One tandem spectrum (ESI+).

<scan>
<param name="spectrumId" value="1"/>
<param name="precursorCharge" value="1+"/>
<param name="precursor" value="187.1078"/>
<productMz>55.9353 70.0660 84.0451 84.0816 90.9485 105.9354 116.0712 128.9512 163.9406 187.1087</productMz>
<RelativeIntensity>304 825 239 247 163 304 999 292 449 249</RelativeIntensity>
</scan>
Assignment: Assigned ions: 116.0712 C5H10NO2+, 84.0816 C5H10N+, 84.0451 C4H6NO+, 70.0660 C4H8N+. Ion C8H15N2O3+, likely [M+H]+ of C8H14N2O3; structure open. Class: Carboxylic acids and derivatives. It comes off at 35 s.
Possible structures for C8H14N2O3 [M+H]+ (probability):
- Alanyl-proline, CC(N)C(=O)N1CCCC1C(=O)O 0.44
- 1-[2-(methylamino)acetyl]pyrrolidine-2-carboxylic acid, CNCC(=O)N1CCCC1C(=O)O 0.06
- something else 0.50

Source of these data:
Species: Bacteroides thetaiotaomicron
Instrument: Q Exactive
Extract: methanol-water 1:1
Treatment: no chemical mixture (control)
Method: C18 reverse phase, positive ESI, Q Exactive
Strain: VPI-5482
Time: 24 h
Title: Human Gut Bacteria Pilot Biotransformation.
